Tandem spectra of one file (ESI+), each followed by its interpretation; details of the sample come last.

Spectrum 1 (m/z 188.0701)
**MODERATE, 5-25%** 169.0899 147.0621 146.9551 144.0795 [C10H10N+ (CO2 lost)] 133.1158 118.0712 118.0503 111.0385
**INTENSE, >25%** 188.0695 [precursor] 146.0609 [C9H8NO+ (C2H2O lost)]
ID: Composition C11H10NO2+; not identified further. (p = 0.97). tR 51 s.

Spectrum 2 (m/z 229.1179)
**MODERATE, 5-25%** 213.1154 184.1160 177.9780 139.1122 118.0855 [C5H12NO2+ (C5H5NO2 lost)] 86.0960 [C5H12N+ (C5H5NO4 lost)]
**INTENSE, >25%** 229.1186 [precursor] 183.1124 [C9H15N2O2+ (CH2O2 lost)] 116.0705 [C5H10NO2+ (C5H7NO2 lost)] 84.0447 [C4H6NO+ (C6H11NO3 lost)]
ID: [M+H]+ of C10H16N2O4. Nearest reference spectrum Pyroglutamylvaline, C(=O)(O)C(NC(=O)C1CCC(=O)N1)C(C)C; the fit is partial, so an isomer is as likely. tR 83 s.

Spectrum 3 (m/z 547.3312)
**MODERATE, 5-25%** 327.2020 [C14H31O8+] 309.1948 283.1730 [C12H27O7+] 265.1666 221.1335 [C17H17+] 177.1113 [C8H17O4+] 134.0900 89.0604 [C4H9O2+]
**INTENSE, >25%** 547.3330 [precursor] 133.0857 [C6H13O3+]
ID: Composition C24H51O13+; not identified further. (p = 0.99). tR 169 s.

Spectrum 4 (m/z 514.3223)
**MODERATE, 5-25%** 259.1581 216.1340
**INTENSE, >25%** 514.3220 [precursor] 497.2937 [C23H45O11+ (NH3 lost)] 479.2869 [C23H43O10+ (H2O + NH3 lost)] 221.1394 [C10H21O5+] 215.1298 177.1122 [C8H17O4+] 133.0869 [C6H13O3+] 89.0599 [C4H9O2+]
ID: Composition C23H48NO11+; not identified further. (p = 0.95). tR 227 s.

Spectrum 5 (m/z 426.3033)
**FAINT, <5%** 347.2466 225.0043 105.0772
**MODERATE, 5-25%** 426.3032 [precursor] 410.2844 265.1626 [C12H25O6+ (C8H19NO2 lost)] 172.1395 169.0940
**INTENSE, >25%** 409.2736 171.1376 [C10H19O2+]
ID: Likely formula C20H40O8 ([M+NH4]+, ion C20H44NO8+). (p = 0.93). tR 297 s.
Candidates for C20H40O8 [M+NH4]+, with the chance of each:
- CCCCCCCC(=O)OCCOCCOCCOCCOCCOCCO: 0.32
- CCCCC(CC)C(=O)OCCOCCOCCOCCOCCOCCO: 0.26
- not listed: 0.42

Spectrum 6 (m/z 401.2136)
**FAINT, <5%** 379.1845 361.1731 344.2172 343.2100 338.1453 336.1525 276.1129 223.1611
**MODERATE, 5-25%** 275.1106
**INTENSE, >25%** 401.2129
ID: Likely formula C18H34O8 ([M+Na]+, ion C18H34NaO8+). Likely class: Carboxylic acids and derivatives. (p = 0.95). tR 297 s.
Candidates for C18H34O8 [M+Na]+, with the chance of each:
- CCCCCCCC(=O)OCCOCCOCCOCCOCC(=O)O: 0.45
- CCCCC(CC)C(=O)OCCOCCOCCOCCOCC(=O)O: 0.19
- not listed: 0.36

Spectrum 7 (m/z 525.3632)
**FAINT, <5%** 371.2286 [C16H35O9+ (C10H18O lost)]
**MODERATE, 5-25%** 525.3670 [precursor] 243.2259 200.1680 177.1123 [C8H17O4+] 133.0850 [C6H13O3+] 89.0593 [C4H9O2+]
**INTENSE, >25%** 199.1683 [C12H23O2+]
ID: Likely formula C26H52O10 ([M+H]+, ion C26H53O10+). Likely class: Fatty Acyls. (p = 0.94). tR 342 s.
Candidates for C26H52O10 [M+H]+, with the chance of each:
- CCCCCCCCCC(=O)OCCOCCOCCOCCOCCOCCOCCOCCO: 0.46
- not listed: 0.54

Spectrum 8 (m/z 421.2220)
**FAINT, <5%** 243.2315 [C15H31O2+ (C3H7NaO5S lost)] 203.1054 185.1982 151.1065 109.1028
**MODERATE, 5-25%** 342.2703 321.2953 320.2997 149.1299
**INTENSE, >25%** 341.2679 [C18H38NaO4+ (SO3 lost)]
ID: Likely formula C18H38O7S ([M+Na]+, ion C18H38NaO7S+). Likely class: Organic sulfuric acids and derivatives. (p = 0.94). tR 345 s.
Candidates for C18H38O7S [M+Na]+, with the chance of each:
- 2-[2-(2-dodecoxyethoxy)ethoxy]ethyl hydrogen sulfate, CCCCCCCCCCCCOCCOCCOCCOS(=O)(=O)O: 0.46
- not listed: 0.54

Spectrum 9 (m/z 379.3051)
**FAINT, <5%** 134.0862
**MODERATE, 5-25%** 273.2426 [C16H33O3+ (C4H10O3 lost)] 229.2131 177.1121 [C8H17O4+] 141.1641 [C10H21+] 89.0608 [C4H9O2+] 85.1012 [C6H13+]
**INTENSE, >25%** 379.3039 [precursor] 239.1485 [C10H23O6+ (C10H20 lost)] 133.0861 [C6H13O3+]
ID: Likely formula C20H42O6 ([M+H]+, ion C20H43O6+). Likely class: Organooxygen compounds. (p = 0.96). tR 357 s.
Candidates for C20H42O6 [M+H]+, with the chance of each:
- 2-[2-[2-[2-(2-decoxyethoxy)ethoxy]ethoxy]ethoxy]ethanol, CCCCCCCCCCOCCOCCOCCOCCOCCO: 0.35
- CCCCCCC(C)CCOCCOCCOCCOCCOCCO: 0.04
- not listed: 0.61

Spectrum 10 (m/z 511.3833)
**MODERATE, 5-25%** 371.2239 [C16H35O9+ (C10H20 lost)] 221.1420 89.0591 [C4H9O2+]
**INTENSE, >25%** 511.3819 [precursor] 430.3227 429.3181 [C24H45O6+ (C2H10O3 lost)] 273.2434 [C16H33O3+] 229.2136 177.1121 [C8H17O4+] 133.0845 [C6H13O3+]
ID: Likely formula C26H54O9 ([M+H]+, ion C26H55O9+). (p = 0.93). tR 357 s.
Candidates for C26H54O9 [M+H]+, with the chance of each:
- CCCCCCCCCCOCCOCCOCCOCCOCCOCCOCCOCCO: 0.48
- CC(C)CCCCCCCOCCOCCOCCOCCOCCOCCOCCOCCO: 0.05
- CCCCCCC(CCC)OCCOCCOCCOCCOCCOCCOCCOCCO: 0.03
- not listed: 0.44

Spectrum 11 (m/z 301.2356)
**MODERATE, 5-25%** 210.1931 192.1801 135.1165 [C10H15+ (C7H18O4 lost)] 121.1000 [C9H13+ (C8H20O4 lost)] 109.1019 [C8H13+ (C9H20O4 lost)]
**INTENSE, >25%** 301.2333 [precursor] 283.2253 [C17H31O3+ (H2O lost)] 227.1987 [C14H27O2+ (C3H6O2 lost)] 209.1882 [C14H25O+ (C3H8O3 lost)] 191.1778 [C14H23+ (C3H10O4 lost)]
ID: Composition C17H33O4+; not identified further. (p = 1.00). tR 365 s.

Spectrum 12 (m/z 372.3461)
**MODERATE, 5-25%** 284.2684 268.2606
**INTENSE, >25%** 372.3486 [precursor] 283.2633 [C18H35O2+ (C4H11NO lost)]
ID: Composition C22H46NO3+; not identified further. (p = 0.98). tR 390 s.

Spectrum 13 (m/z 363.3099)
**FAINT, <5%** 301.2729 [C18H37O3+ (C2H6O2 lost)] 257.2523 196.1233 151.0972 [C6H15O4+] 107.0700 [C4H11O3+]
**MODERATE, 5-25%** 177.1102 133.0840 89.0593
**INTENSE, >25%** 363.3111 [precursor] 195.1226 [C8H19O5+ (C12H24 lost)]
ID: Likely formula C20H42O5 ([M+H]+, ion C20H43O5+). Likely class: Organooxygen compounds. (p = 0.93). tR 402 s.
Candidates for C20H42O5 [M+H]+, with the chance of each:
- 3,6,9,12-Tetraoxatetracosan-1-ol, CCCCCCCCCCCCOCCOCCOCCOCCO: 0.30
- 2-[2-[2-(2-dodecan-2-yloxyethoxy)ethoxy]ethoxy]ethanol, CCCCCCCCCCC(C)OCCOCCOCCOCCO: 0.08
- not listed: 0.62

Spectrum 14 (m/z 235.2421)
**MODERATE, 5-25%** 218.1974 154.1671 153.1654 123.1095
**INTENSE, >25%** 235.2409 [precursor] 151.1489 [C11H19+ (C6H12 lost)] 109.1009 [C8H13+ (C9H18 lost)] 95.0861 [C7H11+ (C10H20 lost)]
ID: Composition C17H31+; not identified further. (p = 0.99). tR 471 s.

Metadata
Organism: Homo sapiens
MS platform: maXis
Preparation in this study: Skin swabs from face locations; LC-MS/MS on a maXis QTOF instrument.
Material: facial skin swab
Treatment: Colgate facial cleanser
Time: day 14, 4 hours after use
Title: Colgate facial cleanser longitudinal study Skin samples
Tags: Facial cleanser, skin, temporal
Accession: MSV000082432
